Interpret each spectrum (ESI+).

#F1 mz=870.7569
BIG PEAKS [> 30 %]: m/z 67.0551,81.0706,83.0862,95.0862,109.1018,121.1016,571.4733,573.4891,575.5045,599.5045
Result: Level 3: TG 52:5 | C55H96O6 | [M+NH4]+. Sum composition; the individual chains are not resolved. Retention 1130 s. Collision energy 27.5.
Peaks:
- 67.0551: C5H7+
- 81.0706: C6H9+
- 83.0862: C6H11+
- 95.0862: C7H11+
- 109.1018: C8H13+
- 121.1016: C9H13+
- 571.4733: C37H63O4+
- 573.4891: C37H65O4+
- 575.5045: C37H67O4+
- 599.5045: C39H67O4+

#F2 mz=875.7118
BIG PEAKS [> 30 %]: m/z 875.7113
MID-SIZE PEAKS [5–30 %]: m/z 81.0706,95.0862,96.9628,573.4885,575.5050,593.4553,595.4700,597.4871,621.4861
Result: C55H96NaO6+; most likely C55H96O6 as [M+Na]+. No structure assigned. (p = 0.96). Retention 1131 s. Collision energy 27.5.
Peaks:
- 81.0706: C6H9+
- 95.0862: C7H11+
- 575.5050: C37H67O4+
- 593.4553: C37H62NaO4+
- 595.4700: C37H64NaO4+
- 597.4871: C37H66NaO4+
- 621.4861: C39H66NaO4+
- 875.7113: C55H96NaO6+ precursor

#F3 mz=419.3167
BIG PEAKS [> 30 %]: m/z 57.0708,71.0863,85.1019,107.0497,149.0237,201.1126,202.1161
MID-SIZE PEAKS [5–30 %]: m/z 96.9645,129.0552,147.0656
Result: C26H43O4+; most likely C26H42O4 as [M+H]+. No structure assigned. (p = 0.99). Retention 1131 s. Collision energy 27.5.
Peaks:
- 57.0708: C4H9+
- 71.0863: C5H11+
- 85.1019: C6H13+
- 107.0497: C7H7O+
- 129.0552: C6H9O3+
- 147.0656: C6H11O4+
- 149.0237: C8H5O3+
- 201.1126: C10H17O4+
Candidates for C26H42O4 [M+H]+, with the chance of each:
- Diisononyl phthalate, CC(C)CCCCCCOC(=O)c1ccccc1C(=O)OCCCCCCC(C)C 48%
- Maxacalcitol, C=C1C(=CC=C2CCCC3(C)C2CCC3C(C)OCCC(C)(C)O)CC(O)CC1O 13%
- Dinonyl phthalate, CCCCCCCCCOC(=O)c1ccccc1C(=O)OCCCCCCCCC 10%
- 2-O-pentadecyl 1-O-propyl benzene-1,2-dicarboxylate, CCCCCCCCCCCCCCCOC(=O)c1ccccc1C(=O)OCCC 9%
- Bis(3,5,5-trimethylhexyl) phthalate, CC(CCOC(=O)c1ccccc1C(=O)OCCC(C)CC(C)(C)C)CC(C)(C)C 7%
- none of these 13%

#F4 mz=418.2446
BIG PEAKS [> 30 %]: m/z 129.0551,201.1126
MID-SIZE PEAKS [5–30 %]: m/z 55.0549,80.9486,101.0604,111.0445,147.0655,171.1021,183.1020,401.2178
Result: Ion formula C20H36NO8+; adduct and structure open. (p = 1.00). Retention 1132 s. Collision energy 27.5.
Peaks:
- 55.0549: C4H7+
- 101.0604: C5H9O2+
- 111.0445: C6H7O2+
- 129.0551: C6H9O3+
- 147.0655: C6H11O4+
- 171.1021: C9H15O3+
- 183.1020: C10H15O3+
- 201.1126: C10H17O4+
- 401.2178: C20H33O8+ (loss of NH3)

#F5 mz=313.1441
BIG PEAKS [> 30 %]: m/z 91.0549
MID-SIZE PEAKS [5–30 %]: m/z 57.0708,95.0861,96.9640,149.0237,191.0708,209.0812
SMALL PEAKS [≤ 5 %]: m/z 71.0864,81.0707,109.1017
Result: Benzyl butyl phthalate, CCCCOC(=O)c1ccccc1C(=O)OCc1ccccc1 or a close isomer (C19H20O4, [M+H]+). Class: Benzene and substituted derivatives. (p = 0.90). Retention 1132 s. Collision energy 27.5.
Peaks:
- 57.0708: C4H9+
- 71.0864: C5H11+
- 91.0549: C7H7+
- 95.0861: C7H11+
- 149.0237: C8H5O3+
- 191.0708: C11H11O3+
- 209.0812: C11H13O4+
Candidates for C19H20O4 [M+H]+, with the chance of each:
- Benzyl butyl phthalate, CCCCOC(=O)c1ccccc1C(=O)OCc1ccccc1 90%
- none of these 10%

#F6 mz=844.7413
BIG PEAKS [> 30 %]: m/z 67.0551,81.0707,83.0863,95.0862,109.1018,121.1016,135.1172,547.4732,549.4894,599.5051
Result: triacylglycerol; TG 50:4; C53H94O6; [M+NH4]+. Sum composition; the individual chains are not resolved. Retention 1132 s. Collision energy 27.5.
Peaks:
- 67.0551: C5H7+
- 81.0707: C6H9+
- 83.0863: C6H11+
- 95.0862: C7H11+
- 109.1018: C8H13+
- 121.1016: C9H13+
- 135.1172: C10H15+
- 547.4732: C35H63O4+
- 549.4894: C35H65O4+
- 599.5051: C39H67O4+

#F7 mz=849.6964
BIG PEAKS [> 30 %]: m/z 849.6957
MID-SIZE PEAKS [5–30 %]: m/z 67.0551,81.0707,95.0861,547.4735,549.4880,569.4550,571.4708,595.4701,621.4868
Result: Ion formula probably C53H94NaO6+. Retention 1133 s. Collision energy 27.5.
Peaks:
- 67.0551: C5H7+
- 81.0707: C6H9+
- 95.0861: C7H11+
- 547.4735: C35H63O4+
- 569.4550: C35H62NaO4+
- 571.4708: C35H64NaO4+
- 595.4701: C37H64NaO4+
- 621.4868: C39H66NaO4+
- 849.6957: C53H94NaO6+ precursor

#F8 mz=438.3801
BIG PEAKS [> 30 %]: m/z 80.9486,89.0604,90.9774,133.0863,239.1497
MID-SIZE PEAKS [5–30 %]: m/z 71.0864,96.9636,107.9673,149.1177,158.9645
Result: C23H52NO6+; most likely C23H48O6 as [M+NH4]+. No structure assigned. (p = 0.91). Retention 1134 s. Collision energy 27.5.
Peaks:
- 71.0864: C5H11+
- 149.1177: C7H17O3+
- 239.1497: C10H23O6+
Candidates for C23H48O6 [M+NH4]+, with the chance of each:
- 2-[2-[2-[2-(2-tridecoxyethoxy)ethoxy]ethoxy]ethoxy]ethanol, CCCCCCCCCCCCCOCCOCCOCCOCCOCCO 30%
- CCCCCCCCCCCC(C)OCCOCCOCCOCCOCCO (in silico) 7%
- none of these 63%

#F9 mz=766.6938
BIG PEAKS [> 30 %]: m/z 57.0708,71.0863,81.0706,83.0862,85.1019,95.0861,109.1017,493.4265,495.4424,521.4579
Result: Precursor ion composition C47H92NO6+; no structure assigned. Retention 1134 s. Collision energy 27.5.
Peaks:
- 57.0708: C4H9+
- 71.0863: C5H11+
- 81.0706: C6H9+
- 83.0862: C6H11+
- 85.1019: C6H13+
- 95.0861: C7H11+
- 109.1017: C8H13+
- 493.4265: C31H57O4+
- 495.4424: C31H59O4+
- 521.4579: C33H61O4+

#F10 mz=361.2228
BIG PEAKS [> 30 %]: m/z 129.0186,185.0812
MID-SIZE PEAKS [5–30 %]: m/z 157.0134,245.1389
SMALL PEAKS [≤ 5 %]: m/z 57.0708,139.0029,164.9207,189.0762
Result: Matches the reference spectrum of Tributyl citrate. Formula C18H32O7, ion [M+H]+, structure CCCCOC(=O)CC(O)(CC(=O)OCCCC)C(=O)OCCCC. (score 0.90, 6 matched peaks). Retention 1134 s. Collision energy 27.5.
Peaks:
- 57.0708: C4H9+ (*CCCC)
- 129.0186: C5H5O4+
- 157.0134: C6H5O5+
- 185.0812: C9H13O4+

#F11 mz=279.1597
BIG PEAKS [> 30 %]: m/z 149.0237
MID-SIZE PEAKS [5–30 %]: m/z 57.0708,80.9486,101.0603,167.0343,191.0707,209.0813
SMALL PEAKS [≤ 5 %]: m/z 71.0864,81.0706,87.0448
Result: C16H23O4+; most likely C16H22O4 as [M+H]+. No structure assigned. (p = 0.97). Retention 1135 s. Collision energy 27.5.
Peaks:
- 57.0708: C4H9+
- 71.0864: C5H11+
- 87.0448: C4H7O2+
- 101.0603: C5H9O2+
- 149.0237: C8H5O3+
- 167.0343: C8H7O4+
- 191.0707: C11H11O3+ (loss of C5H12O)
- 209.0813: C11H13O4+ (loss of C5H10)
Candidates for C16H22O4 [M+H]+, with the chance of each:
- 2-O-pentan-2-yl 1-O-propyl benzene-1,2-dicarboxylate, CCCOC(=O)c1ccccc1C(=O)OC(C)CCC 6%
- Dibutyl phthalate, CCCCOC(=O)c1ccccc1C(=O)OCCCC 4%
- Diisobutyl phthalate, CC(C)COC(=O)c1ccccc1C(=O)OCC(C)C 3%
- none of these 87%

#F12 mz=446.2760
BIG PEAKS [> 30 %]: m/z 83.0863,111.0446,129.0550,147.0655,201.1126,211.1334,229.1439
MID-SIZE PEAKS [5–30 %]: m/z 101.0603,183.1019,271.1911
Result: Ion formula C22H40NO8+; adduct and structure open. (p = 0.92). Retention 1137 s. Collision energy 27.5.
Peaks:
- 83.0863: C6H11+
- 101.0603: C5H9O2+
- 111.0446: C6H7O2+
- 129.0550: C6H9O3+
- 147.0655: C6H11O4+
- 183.1019: C10H15O3+
- 201.1126: C10H17O4+
- 211.1334: C12H19O3+
- 229.1439: C12H21O4+
- 271.1911: C15H27O4+

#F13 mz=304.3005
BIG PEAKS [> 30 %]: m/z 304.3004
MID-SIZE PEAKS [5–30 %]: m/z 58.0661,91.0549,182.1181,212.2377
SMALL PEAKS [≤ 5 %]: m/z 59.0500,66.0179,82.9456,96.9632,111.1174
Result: Benzododecinium, CCCCCCCCCCCC[N+](C)(C)Cc1ccccc1 or a close isomer (C21H38N, [M]+). (p = 0.99). Retention 1138 s. Collision energy 27.5.
Peaks:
- 58.0661: C3H8N+
- 91.0549: C7H7+
- 111.1174: C8H15+
- 212.2377: C14H30N+ (loss of C7H8)
- 304.3004: C21H38N+ precursor
Candidates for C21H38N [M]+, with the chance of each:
- Benzododecinium, CCCCCCCCCCCC[N+](C)(C)Cc1ccccc1 99%
- none of these 1%

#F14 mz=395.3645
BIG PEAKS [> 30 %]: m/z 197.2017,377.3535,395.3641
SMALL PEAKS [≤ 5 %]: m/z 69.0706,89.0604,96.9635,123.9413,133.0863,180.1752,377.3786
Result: Ion formula probably C24H47N2O2+. (p = 0.78). Retention 1138 s. Collision energy 27.5.
Peaks:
- 180.1752: C12H22N+
- 197.2017: C12H25N2+
- 377.3535: C24H45N2O+ (loss of H2O)
- 395.3641: C24H47N2O2+ precursor

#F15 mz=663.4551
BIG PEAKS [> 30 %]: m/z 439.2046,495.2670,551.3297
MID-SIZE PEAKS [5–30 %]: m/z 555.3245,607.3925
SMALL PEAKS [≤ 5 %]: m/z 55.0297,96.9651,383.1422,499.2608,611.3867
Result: [M+H]+ of Tris(2,4-di-tert-butylphenyl)phosphate (C42H63O4P); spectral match. c1(OP(=O)(Oc2ccc(C(C)(C)C)cc2C(C)(C)C)Oc2ccc(C(C)(C)C)cc2C(C)(C)C)ccc(C(C)(C)C)cc1C(C)(C)C. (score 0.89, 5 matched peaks). Retention 1138 s. Collision energy 27.5.
Peaks:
- 383.1422: C22H24O4P+
- 439.2046: C26H32O4P+
- 495.2670: C30H40O4P+
- 551.3297: C34H48O4P+
- 607.3925: C38H56O4P+ (loss of C4H8)

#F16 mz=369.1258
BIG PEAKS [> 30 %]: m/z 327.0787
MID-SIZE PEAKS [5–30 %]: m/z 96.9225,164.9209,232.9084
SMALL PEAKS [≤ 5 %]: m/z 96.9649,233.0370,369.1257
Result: C21H22O4P+; most likely C21H21O4P as [M+H]+. No structure assigned. (p = 0.97). Retention 1139 s. Collision energy 27.5.
Peaks:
- 327.0787: C18H16O4P+ (loss of C3H6)
- 369.1257: C21H22O4P+ precursor
Candidates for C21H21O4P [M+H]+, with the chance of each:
- 2-Isopropylphenyl diphenyl phosphate, CC(C)c1ccccc1OP(=O)(Oc1ccccc1)Oc1ccccc1 24%
- diphenyl (4-propan-2-ylphenyl) phosphate, CC(C)c1ccc(OP(=O)(Oc2ccccc2)Oc2ccccc2)cc1 7%
- none of these 69%

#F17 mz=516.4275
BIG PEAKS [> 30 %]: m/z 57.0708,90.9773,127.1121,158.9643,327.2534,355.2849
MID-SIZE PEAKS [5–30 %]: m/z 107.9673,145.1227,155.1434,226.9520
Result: C29H58NO6+; most likely C29H54O6 as [M+NH4]+. No structure assigned. (p = 0.98). Retention 1140 s. Collision energy 27.5.
Peaks:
- 57.0708: C4H9+
- 127.1121: C8H15O+
- 145.1227: C8H17O2+
- 155.1434: C10H19O+
- 327.2534: C19H35O4+
- 355.2849: C21H39O4+

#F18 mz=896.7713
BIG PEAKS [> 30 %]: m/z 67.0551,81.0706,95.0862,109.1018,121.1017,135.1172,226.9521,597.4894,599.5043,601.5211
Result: [M+NH4]+ of TG 54:6, C57H98O6 (rule-based lipid annotation). Retention 1141 s. Collision energy 27.5.
Peaks:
- 67.0551: C5H7+
- 81.0706: C6H9+
- 95.0862: C7H11+
- 109.1018: C8H13+
- 121.1017: C9H13+
- 135.1172: C10H15+
- 597.4894: C39H65O4+
- 599.5043: C39H67O4+
- 601.5211: C39H69O4+

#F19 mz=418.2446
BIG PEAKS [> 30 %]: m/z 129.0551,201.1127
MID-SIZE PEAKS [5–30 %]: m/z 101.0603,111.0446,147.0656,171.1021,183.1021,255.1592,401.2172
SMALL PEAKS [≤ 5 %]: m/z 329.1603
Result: Ion formula C20H36NO8+; adduct and structure open. (p = 1.00). Retention 1143 s. Collision energy 27.5.
Peaks:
- 101.0603: C5H9O2+
- 111.0446: C6H7O2+
- 129.0551: C6H9O3+
- 147.0656: C6H11O4+
- 171.1021: C9H15O3+
- 183.1021: C10H15O3+
- 201.1127: C10H17O4+
- 255.1592: C14H23O4+
- 329.1603: C16H25O7+ (loss of C4H11NO)
- 401.2172: C20H33O8+ (loss of NH3)

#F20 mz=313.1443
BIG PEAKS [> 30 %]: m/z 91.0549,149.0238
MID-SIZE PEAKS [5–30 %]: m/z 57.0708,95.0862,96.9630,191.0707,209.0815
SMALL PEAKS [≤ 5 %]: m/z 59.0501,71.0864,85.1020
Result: Benzyl butyl phthalate, CCCCOC(=O)c1ccccc1C(=O)OCc1ccccc1 or a close isomer (C19H20O4, [M+H]+). (p = 0.90). Retention 1143 s. Collision energy 27.5.
Peaks:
- 57.0708: C4H9+
- 59.0501: C3H7O+
- 71.0864: C5H11+
- 91.0549: C7H7+
- 95.0862: C7H11+
- 149.0238: C8H5O3+
- 191.0707: C11H11O3+
- 209.0815: C11H13O4+
Candidates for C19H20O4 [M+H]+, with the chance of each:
- Benzyl butyl phthalate, CCCCOC(=O)c1ccccc1C(=O)OCc1ccccc1 90%
- none of these 10%

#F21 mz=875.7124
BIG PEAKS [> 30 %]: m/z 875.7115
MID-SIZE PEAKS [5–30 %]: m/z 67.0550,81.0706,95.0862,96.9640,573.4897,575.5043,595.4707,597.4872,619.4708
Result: Ion formula probably C55H96NaO6+. Retention 1143 s. Collision energy 27.5.
Peaks:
- 67.0550: C5H7+
- 81.0706: C6H9+
- 95.0862: C7H11+
- 573.4897: C37H65O4+
- 595.4707: C37H64NaO4+
- 597.4872: C37H66NaO4+
- 619.4708: C39H64NaO4+
- 875.7115: C55H96NaO6+ precursor

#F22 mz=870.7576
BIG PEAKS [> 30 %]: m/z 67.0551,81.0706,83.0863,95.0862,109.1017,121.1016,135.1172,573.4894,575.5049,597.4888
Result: triacylglycerol; TG 52:5; C55H96O6; [M+NH4]+. Retention 1143 s. Collision energy 27.5.
Peaks:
- 67.0551: C5H7+
- 81.0706: C6H9+
- 83.0863: C6H11+
- 95.0862: C7H11+
- 109.1017: C8H13+
- 121.1016: C9H13+
- 135.1172: C10H15+
- 573.4894: C37H65O4+
- 575.5049: C37H67O4+
- 597.4888: C39H65O4+

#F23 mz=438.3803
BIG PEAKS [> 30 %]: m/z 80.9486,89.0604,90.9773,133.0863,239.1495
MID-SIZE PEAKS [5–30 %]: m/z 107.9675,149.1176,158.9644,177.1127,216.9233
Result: C23H52NO6+; most likely C23H48O6 as [M+NH4]+. No structure assigned. Class: Organooxygen compounds. (p = 0.90). Retention 1144 s. Collision energy 27.5.
Peaks:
- 149.1176: C7H17O3+
- 239.1495: C10H23O6+
Candidates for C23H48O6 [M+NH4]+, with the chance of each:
- 2-[2-[2-[2-(2-tridecoxyethoxy)ethoxy]ethoxy]ethoxy]ethanol, CCCCCCCCCCCCCOCCOCCOCCOCCOCCO 30%
- CCCCCCCCCCCC(C)OCCOCCOCCOCCOCCO (in silico) 7%
- none of these 63%

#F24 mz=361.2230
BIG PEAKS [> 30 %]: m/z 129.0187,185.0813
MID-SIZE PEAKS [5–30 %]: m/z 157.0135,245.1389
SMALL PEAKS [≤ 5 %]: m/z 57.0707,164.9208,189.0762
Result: Neutral formula C18H32O7 ([M+H]+); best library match Tributyl citrate, SMILES CCCCOC(=O)CC(O)(CC(=O)OCCCC)C(=O)OCCCC. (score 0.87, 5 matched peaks). Retention 1145 s. Collision energy 27.5.
Peaks:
- 57.0707: C4H9+ (*CCCC)
- 129.0187: C5H5O4+
- 157.0135: C6H5O5+
- 185.0813: C9H13O4+

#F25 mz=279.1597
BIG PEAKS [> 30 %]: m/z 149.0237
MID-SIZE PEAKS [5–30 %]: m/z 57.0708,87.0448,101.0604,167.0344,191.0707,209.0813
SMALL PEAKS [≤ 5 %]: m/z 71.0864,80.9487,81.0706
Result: C16H23O4+; most likely C16H22O4 as [M+H]+. No structure assigned. Class: Benzene and substituted derivatives. (p = 0.97). Retention 1146 s. Collision energy 27.5.
Peaks:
- 57.0708: C4H9+
- 71.0864: C5H11+
- 87.0448: C4H7O2+
- 101.0604: C5H9O2+
- 149.0237: C8H5O3+
- 167.0344: C8H7O4+
- 191.0707: C11H11O3+ (loss of C5H12O)
- 209.0813: C11H13O4+ (loss of C5H10)
Candidates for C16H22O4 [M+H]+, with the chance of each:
- 2-O-pentan-2-yl 1-O-propyl benzene-1,2-dicarboxylate, CCCOC(=O)c1ccccc1C(=O)OC(C)CCC 6%
- Dibutyl phthalate, CCCCOC(=O)c1ccccc1C(=O)OCCCC 4%
- Diisobutyl phthalate, CC(C)COC(=O)c1ccccc1C(=O)OCC(C)C 3%
- none of these 87%

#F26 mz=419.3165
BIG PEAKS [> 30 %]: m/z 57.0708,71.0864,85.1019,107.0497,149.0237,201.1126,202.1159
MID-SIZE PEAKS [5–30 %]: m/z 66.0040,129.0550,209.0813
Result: C26H43O4+; most likely C26H42O4 as [M+H]+. No structure assigned. (p = 0.95). Retention 1147 s. Collision energy 27.5.
Peaks:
- 57.0708: C4H9+
- 71.0864: C5H11+
- 85.1019: C6H13+
- 107.0497: C7H7O+
- 129.0550: C6H9O3+
- 149.0237: C8H5O3+
- 201.1126: C10H17O4+
- 209.0813: C11H13O4+
Candidates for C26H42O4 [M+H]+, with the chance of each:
- Diisononyl phthalate, CC(C)CCCCCCOC(=O)c1ccccc1C(=O)OCCCCCCC(C)C 30%
- Maxacalcitol, C=C1C(=CC=C2CCCC3(C)C2CCC3C(C)OCCC(C)(C)O)CC(O)CC1O 8%
- Bis(3,5,5-trimethylhexyl) phthalate, CC(CCOC(=O)c1ccccc1C(=O)OCCC(C)CC(C)(C)C)CC(C)(C)C 6%
- 1-O-dodecyl 6-O-(2-ethylphenyl) hexanedioate, CCCCCCCCCCCCOC(=O)CCCCC(=O)Oc1ccccc1CC 4%
- none of these 52%

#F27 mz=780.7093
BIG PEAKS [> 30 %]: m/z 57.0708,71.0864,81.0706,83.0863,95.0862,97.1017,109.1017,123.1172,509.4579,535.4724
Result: Lipid: TG 45:1 (C48H90O6, [M+NH4]+). Sum composition; the individual chains are not resolved. Retention 1147 s. Collision energy 27.5.
Peaks:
- 57.0708: C4H9+
- 71.0864: C5H11+
- 81.0706: C6H9+
- 83.0863: C6H11+
- 95.0862: C7H11+
- 97.1017: C7H13+
- 109.1017: C8H13+
- 123.1172: C9H15+
- 509.4579: C32H61O4+
- 535.4724: C34H63O4+

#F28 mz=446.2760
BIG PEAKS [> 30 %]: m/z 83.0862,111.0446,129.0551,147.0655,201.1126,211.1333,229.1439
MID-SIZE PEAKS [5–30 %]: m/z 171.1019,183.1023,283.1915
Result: Ion formula C22H40NO8+; adduct and structure open. (p = 0.92). Retention 1148 s. Collision energy 27.5.
Peaks:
- 83.0862: C6H11+
- 111.0446: C6H7O2+
- 129.0551: C6H9O3+
- 147.0655: C6H11O4+
- 171.1019: C9H15O3+
- 183.1023: C10H15O3+
- 201.1126: C10H17O4+
- 211.1333: C12H19O3+
- 229.1439: C12H21O4+
- 283.1915: C16H27O4+

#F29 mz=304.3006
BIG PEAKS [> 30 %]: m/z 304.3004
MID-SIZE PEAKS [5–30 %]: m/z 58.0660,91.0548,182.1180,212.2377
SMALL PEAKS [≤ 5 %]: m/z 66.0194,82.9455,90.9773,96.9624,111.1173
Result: Benzododecinium, CCCCCCCCCCCC[N+](C)(C)Cc1ccccc1 or a close isomer (C21H38N, [M]+). (p = 0.99). Retention 1148 s. Collision energy 27.5.
Peaks:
- 58.0660: C3H8N+
- 91.0548: C7H7+
- 111.1173: C8H15+
- 212.2377: C14H30N+ (loss of C7H8)
- 304.3004: C21H38N+ precursor
Candidates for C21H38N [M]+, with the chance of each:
- Benzododecinium, CCCCCCCCCCCC[N+](C)(C)Cc1ccccc1 99%
- none of these 1%

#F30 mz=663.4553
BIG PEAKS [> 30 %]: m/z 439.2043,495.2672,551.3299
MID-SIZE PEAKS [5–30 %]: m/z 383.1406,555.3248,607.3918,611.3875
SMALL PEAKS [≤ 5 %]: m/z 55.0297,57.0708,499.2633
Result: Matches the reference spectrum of Tris(2,4-di-tert-butylphenyl)phosphate. Formula C42H63O4P, ion [M+H]+, structure CC(C)(C)c1ccc(OP(=O)(Oc2ccc(C(C)(C)C)cc2C(C)(C)C)Oc2ccc(C(C)(C)C)cc2C(C)(C)C)c(C(C)(C)C)c1. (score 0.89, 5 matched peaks). Retention 1149 s. Collision energy 27.5.
Peaks:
- 383.1406: C22H24O4P+
- 439.2043: C26H32O4P+
- 495.2672: C30H40O4P+
- 551.3299: C34H48O4P+
- 607.3918: C38H56O4P+ (loss of C4H8)

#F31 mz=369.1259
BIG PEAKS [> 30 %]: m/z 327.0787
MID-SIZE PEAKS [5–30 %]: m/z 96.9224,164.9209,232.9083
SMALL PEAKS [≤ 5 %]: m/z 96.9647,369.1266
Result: C21H22O4P+; most likely C21H21O4P as [M+H]+. No structure assigned. (p = 0.97). Retention 1149 s. Collision energy 27.5.
Peaks:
- 327.0787: C18H16O4P+ (loss of C3H6)
- 369.1266: C21H22O4P+ precursor
Candidates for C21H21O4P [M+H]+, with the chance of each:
- 2-Isopropylphenyl diphenyl phosphate, CC(C)c1ccccc1OP(=O)(Oc1ccccc1)Oc1ccccc1 24%
- diphenyl (4-propan-2-ylphenyl) phosphate, CC(C)c1ccc(OP(=O)(Oc2ccccc2)Oc2ccccc2)cc1 7%
- none of these 69%

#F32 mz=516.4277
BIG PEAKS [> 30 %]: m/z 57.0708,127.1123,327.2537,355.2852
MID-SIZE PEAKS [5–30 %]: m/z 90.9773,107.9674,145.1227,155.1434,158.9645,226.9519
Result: C29H58NO6+; most likely C29H54O6 as [M+NH4]+. No structure assigned. (p = 0.98). Retention 1151 s. Collision energy 27.5.
Peaks:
- 57.0708: C4H9+
- 127.1123: C8H15O+
- 145.1227: C8H17O2+
- 155.1434: C10H19O+
- 327.2537: C19H35O4+
- 355.2852: C21H39O4+

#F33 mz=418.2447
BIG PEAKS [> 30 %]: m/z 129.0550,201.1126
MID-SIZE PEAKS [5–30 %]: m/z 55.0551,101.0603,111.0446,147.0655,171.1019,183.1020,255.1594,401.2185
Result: Ion formula C20H36NO8+; adduct and structure open. (p = 1.00). Retention 1153 s. Collision energy 27.5.
Peaks:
- 55.0551: C4H7+
- 101.0603: C5H9O2+
- 111.0446: C6H7O2+
- 129.0550: C6H9O3+
- 147.0655: C6H11O4+
- 171.1019: C9H15O3+
- 183.1020: C10H15O3+
- 201.1126: C10H17O4+
- 255.1594: C14H23O4+
- 401.2185: C20H33O8+ (loss of NH3)

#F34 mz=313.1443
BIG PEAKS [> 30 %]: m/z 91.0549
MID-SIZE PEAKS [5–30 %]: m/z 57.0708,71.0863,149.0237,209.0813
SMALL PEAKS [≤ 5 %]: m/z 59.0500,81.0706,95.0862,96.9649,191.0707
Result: Benzyl butyl phthalate, CCCCOC(=O)c1ccccc1C(=O)OCc1ccccc1 or a close isomer (C19H20O4, [M+H]+). (p = 0.90). Retention 1153 s. Collision energy 27.5.
Peaks:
- 57.0708: C4H9+
- 59.0500: C3H7O+
- 71.0863: C5H11+
- 91.0549: C7H7+
- 95.0862: C7H11+
- 149.0237: C8H5O3+
- 191.0707: C11H11O3+
- 209.0813: C11H13O4+
Candidates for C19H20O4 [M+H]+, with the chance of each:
- Benzyl butyl phthalate, CCCCOC(=O)c1ccccc1C(=O)OCc1ccccc1 90%
- none of these 10%

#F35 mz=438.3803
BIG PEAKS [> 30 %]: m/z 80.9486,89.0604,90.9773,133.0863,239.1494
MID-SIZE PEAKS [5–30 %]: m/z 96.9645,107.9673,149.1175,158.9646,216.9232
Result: C23H52NO6+; most likely C23H48O6 as [M+NH4]+. No structure assigned. Class: Organooxygen compounds. (p = 0.91). Retention 1154 s. Collision energy 27.5.
Peaks:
- 149.1175: C7H17O3+
- 239.1494: C10H23O6+
Candidates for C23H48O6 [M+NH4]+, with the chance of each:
- 2-[2-[2-[2-(2-tridecoxyethoxy)ethoxy]ethoxy]ethoxy]ethanol, CCCCCCCCCCCCCOCCOCCOCCOCCOCCO 30%
- CCCCCCCCCCCC(C)OCCOCCOCCOCCOCCO (in silico) 7%
- none of these 63%

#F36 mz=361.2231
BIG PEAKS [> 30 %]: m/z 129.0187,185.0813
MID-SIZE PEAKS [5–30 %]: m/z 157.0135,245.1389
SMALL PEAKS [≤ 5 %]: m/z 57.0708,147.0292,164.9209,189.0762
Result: C18H32O7, seen as [M+H]+. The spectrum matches Tributyl citrate, CCCCOC(=O)CC(O)(CC(=O)OCCCC)C(=O)OCCCC (MSI level 2). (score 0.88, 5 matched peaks). Retention 1155 s. Collision energy 27.5.
Peaks:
- 57.0708: C4H9+ (*CCCC)
- 129.0187: C5H5O4+
- 157.0135: C6H5O5+
- 185.0813: C9H13O4+

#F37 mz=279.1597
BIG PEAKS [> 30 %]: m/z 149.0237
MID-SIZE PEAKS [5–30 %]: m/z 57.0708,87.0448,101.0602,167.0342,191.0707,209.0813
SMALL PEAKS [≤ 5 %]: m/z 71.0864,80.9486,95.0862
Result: C16H23O4+; most likely C16H22O4 as [M+H]+. No structure assigned. Class: Benzene and substituted derivatives. (p = 0.97). Retention 1156 s. Collision energy 27.5.
Peaks:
- 57.0708: C4H9+
- 87.0448: C4H7O2+
- 101.0602: C5H9O2+
- 149.0237: C8H5O3+
- 167.0342: C8H7O4+
- 191.0707: C11H11O3+ (loss of C5H12O)
- 209.0813: C11H13O4+ (loss of C5H10)
Candidates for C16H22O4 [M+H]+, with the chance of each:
- 2-O-pentan-2-yl 1-O-propyl benzene-1,2-dicarboxylate, CCCOC(=O)c1ccccc1C(=O)OC(C)CCC 6%
- Dibutyl phthalate, CCCCOC(=O)c1ccccc1C(=O)OCCCC 4%
- Diisobutyl phthalate, CC(C)COC(=O)c1ccccc1C(=O)OCC(C)C 3%
- none of these 87%

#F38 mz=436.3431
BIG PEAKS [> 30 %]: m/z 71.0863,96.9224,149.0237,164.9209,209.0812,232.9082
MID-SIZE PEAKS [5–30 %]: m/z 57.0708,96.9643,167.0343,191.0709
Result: Ion formula C26H46NO4+; adduct and structure open. Another ion of the same compound would help confirm this. (p = 0.97). Retention 1157 s. Collision energy 27.5.
Peaks:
- 57.0708: C4H9+
- 71.0863: C5H11+
- 149.0237: C8H5O3+
- 167.0343: C8H7O4+
- 191.0709: C11H11O3+
- 209.0812: C11H13O4+

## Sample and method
Organism or sample type: Homo sapiens
Mass spectrometer: Thermo Q Exactive Orbitrap
Sample metadata: material: adipose tissue; clinical group: healthy; extract: acetonitrile phase (polar lipids); chromatography: Reversed phase; Thermo Accucore C18 (150 x 2.1mm,2.6um); extraction phase: ACN; sample source: Gluteal WAT
Data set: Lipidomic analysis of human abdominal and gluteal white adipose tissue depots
